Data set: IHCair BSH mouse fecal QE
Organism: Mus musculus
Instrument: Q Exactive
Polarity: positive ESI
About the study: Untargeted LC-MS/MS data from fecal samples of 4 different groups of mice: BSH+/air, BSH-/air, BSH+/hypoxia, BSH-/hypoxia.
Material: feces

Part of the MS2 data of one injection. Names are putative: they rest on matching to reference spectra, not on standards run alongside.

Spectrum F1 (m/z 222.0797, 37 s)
87.0265 4 C4H7S+ (loss of C4H9NO4)
88.0395 30 C3H6NO2+ (loss of C5H10O2S)
102.0552 8 C4H8NO2+ (loss of C4H8O2S)
110.0602 5 C6H8NO+ (loss of C2H8O3S)
114.0551 4 C5H8NO2+ (loss of C3H8O2S)
128.0708 45 C6H10NO2+ (loss of C2H6O2S)
133.0320 45 C5H9O2S+ (loss of C3H7NO2)
162.0586 22 C6H12NO2S+ (loss of C2H4O2)
176.0743 100 C7H14NO2S+ (loss of CH2O2)
222.0796 33 precursor
Likely formula C8H15NO4S ([M+H]+, ion C8H16NO4S+). Likely class: Carboxylic acids and derivatives. Estimated probability 1.00.
Structure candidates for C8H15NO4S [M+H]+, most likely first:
- 2-(1-carboxyethylamino)-4-methylsulfanylbutanoic acid, CSCCC(NC(C)C(=O)O)C(=O)O (0.50)
- something else (0.50)

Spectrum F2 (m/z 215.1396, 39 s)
100.0758 5 C5H10NO+ (loss of C5H9NO2)
116.0708 40 C5H10NO2+ (loss of C5H9NO)
198.1127 100 C10H16NO3+ (loss of NH3)
215.1395 34 precursor
Ion formula C10H19N2O3+; adduct and structure open. Likely class: Carboxylic acids and derivatives. Estimated probability 1.00.

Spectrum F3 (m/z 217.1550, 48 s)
100.0758 45 C5H10NO+ (loss of C5H11NO2)
118.0863 80 C5H12NO2+ (loss of C5H9NO)
155.1295 5
171.1493 45 C9H19N2O+ (loss of CH2O2)
199.1449 4 C10H19N2O2+ (loss of H2O)
217.1550 100 precursor
Likely formula C10H20N2O3 ([M+H]+, ion C10H21N2O3+). Likely class: Carboxylic acids and derivatives. Estimated probability 0.99.
Structure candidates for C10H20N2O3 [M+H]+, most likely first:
- 2-(5-aminopentanoylamino)-3-methylbutanoic acid, CC(C)C(NC(=O)CCCCN)C(=O)O (0.30)
- Valylvaline, CC(C)C(N)C(=O)NC(C(=O)O)C(C)C (0.04)
- something else (0.66)

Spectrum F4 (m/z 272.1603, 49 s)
116.0708 6 C5H10NO2+ (loss of C7H12N2O2)
127.0867 100 C6H11N2O+ (loss of C6H11NO3)
133.0319 24
155.0816 53 C7H11N2O2+ (loss of C5H11NO2)
173.0923 14 C7H13N2O3+ (loss of C5H9NO)
215.1394 19 C10H19N2O3+ (loss of C2H3NO)
272.1599 15 precursor
Likely formula C12H21N3O4 ([M+H]+, ion C12H22N3O4+). Likely class: Polypeptides. Estimated probability 0.98.
Structure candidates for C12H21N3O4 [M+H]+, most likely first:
- Gly-Pro-Val, CC(C)C(NC(=O)C1CCCN1C(=O)CN)C(=O)O (0.58)
- something else (0.42)

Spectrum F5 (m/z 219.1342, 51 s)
86.0966 79 C5H12N+ (loss of C4H7NO4)
87.0554 8 C3H7N2O+ (loss of C6H12O3)
128.1071 10
132.1021 97 C6H14NO2+ (loss of C3H5NO2)
173.1287 100 C8H17N2O2+ (loss of CH2O2)
201.1234 10 C9H17N2O3+ (loss of H2O)
219.1338 25 precursor
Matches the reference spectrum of Serylleucine. Formula C9H18N2O4, ion [M+H]+, structure CC(C)CC(NC(=O)C(N)CO)C(=O)O. Stereochemistry is not determined. Belongs to Carboxylic acids and derivatives.

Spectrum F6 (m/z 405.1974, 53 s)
86.0966 100 C5H12N+
102.0552 36 C4H8NO2+
118.0865 31 C5H12NO2+
131.0816 45 C5H11N2O2+
141.0655 32 C6H9N2O2+
159.0764 44 C6H11N2O3+
183.1133 42 C9H15N2O2+
217.0818 46 C8H13N2O5+ (loss of C8H16N2O3)
219.1344 32 C9H19N2O4+ (loss of C7H10N2O4)
229.1190 66 C10H17N2O4+ (loss of C6H12N2O4)
Likely formula C16H28N4O8 ([M+H]+, ion C16H29N4O8+). Estimated probability 0.97.

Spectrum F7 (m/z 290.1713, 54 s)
86.0967 52 C5H12N+
87.0554 7 C3H7N2O+
101.0711 10 C4H9N2O+ (loss of C8H15NO4)
120.0658 8 C4H10NO3+ (loss of C8H14N2O2)
143.1181 51 C7H15N2O+ (loss of C5H9NO4)
173.1287 100 C8H17N2O2+ (loss of C4H7NO3)
181.0975 14 C9H13N2O2+ (loss of C3H11NO3)
187.1443 65 C9H19N2O2+ (loss of C3H5NO3)
201.1235 19 C9H17N2O3+ (loss of C3H7NO2)
215.1395 21 C10H19N2O3+ (loss of C2H5NO2)
Likely formula C12H23N3O5 ([M+H]+, ion C12H24N3O5+). Likely class: Carboxylic acids and derivatives. Estimated probability 0.94.
Structure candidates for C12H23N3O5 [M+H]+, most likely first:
- Leu-Ser-Ala, CC(C)CC(N)C(=O)NC(CO)C(=O)NC(C)C(=O)O (0.08)
- Ser-Leu-Ala, CC(C)CC(NC(=O)C(N)CO)C(=O)NC(C)C(=O)O (0.07)
- Gly-Leu-Thr, CC(C)CC(NC(=O)CN)C(=O)NC(C(=O)O)C(C)O (0.06)
- something else (0.79)

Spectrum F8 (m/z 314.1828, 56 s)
100.0759 11 C5H10NO+
116.0707 39 C5H10NO2+ (loss of C8H14N4O2)
139.0867 12 C7H11N2O+ (loss of C6H13N3O3)
142.0977 12 C6H12N3O+ (loss of C7H12N2O3)
158.0813 6 C7H12NO3+ (loss of C6H12N4O)
173.0923 8 C7H13N2O3+ (loss of C6H11N3O)
182.0927 5 C8H12N3O2+ (loss of C5H12N2O2)
217.1299 6 C8H17N4O3+ (loss of C5H7NO)
255.1342 23 C12H19N2O4+ (loss of CH5N3)
314.1826 100 precursor
Likely formula C13H23N5O4 ([M+H]+, ion C13H24N5O4+). Likely class: Carboxylic acids and derivatives. Estimated probability 0.99.
Structure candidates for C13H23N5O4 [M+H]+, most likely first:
- NC(N)=NCCCCC(=O)NCC(=O)N1CCCC1C(=O)O (in silico) (0.20)
- something else (0.80)

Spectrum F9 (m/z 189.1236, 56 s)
75.0556 20 C2H7N2O+ (loss of C6H10O2)
86.0966 100 C5H12N+ (loss of C3H5NO3)
132.1021 53 C6H14NO2+ (loss of C2H3NO)
143.1181 86 C7H15N2O+ (loss of CH2O2)
189.1237 4 precursor
Ion formula C8H17N2O3+; adduct and structure open. Likely class: Carboxylic acids and derivatives. Estimated probability 1.00.

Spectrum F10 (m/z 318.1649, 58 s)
86.0966 100 C5H12N+
143.1181 63 C7H15N2O+ (loss of C6H9NO5)
148.0607 35 C5H10NO4+ (loss of C8H14N2O2)
171.1130 12 C8H15N2O2+ (loss of C5H9NO4)
183.1134 12 C9H15N2O2+ (loss of C4H9NO4)
187.1079 13 C8H15N2O3+ (loss of C5H9NO3)
197.1281 11 C10H17N2O2+ (loss of C3H7NO4)
201.1236 21 C9H17N2O3+ (loss of C4H7NO3)
205.0819 12 C7H13N2O5+ (loss of C6H11NO)
229.1185 17 C10H17N2O4+ (loss of C3H7NO2)
Likely formula C13H23N3O6 ([M+H]+, ion C13H24N3O6+). Likely class: Polypeptides. Estimated probability 0.99.
Structure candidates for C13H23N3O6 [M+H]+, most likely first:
- Leu-Gly-Glu, CC(C)CC(N)C(=O)NCC(=O)NC(CCC(=O)O)C(=O)O (0.10)
- Ile-Gly-Glu, CCC(C)C(N)C(=O)NCC(=O)NC(CCC(=O)O)C(=O)O (0.04)
- something else (0.86)

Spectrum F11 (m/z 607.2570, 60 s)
86.0966 22 C5H12N+
102.0551 34 C4H8NO2+
127.0504 23 C5H7N2O2+
199.0717 24 C8H11N2O4+
201.1235 100 C9H17N2O3+
217.0823 54 C8H13N2O5+
229.1184 40 C10H17N2O4+
256.0935 24 C10H14N3O5+
286.1403 24 C12H20N3O5+
361.1358 22
Likely formula C23H38N6O13 ([M+H]+, ion C23H39N6O13+). Likely class: Polypeptides. Estimated probability 0.98.

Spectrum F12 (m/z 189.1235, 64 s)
86.0966 100 C5H12N+ (loss of C3H5NO3)
132.1021 76 C6H14NO2+ (loss of C2H3NO)
143.1181 51 C7H15N2O+ (loss of CH2O2)
189.1236 4 precursor
Likely formula C8H16N2O3 ([M+H]+, ion C8H17N2O3+). Likely class: Carboxylic acids and derivatives. Estimated probability 0.98.
Structure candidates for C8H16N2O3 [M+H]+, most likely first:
- Gly-Ile, CCC(C)C(NC(=O)CN)C(=O)O (0.16)
- Gly-Leu, CC(C)CC(NC(=O)CN)C(=O)O (0.12)
- something else (0.72)
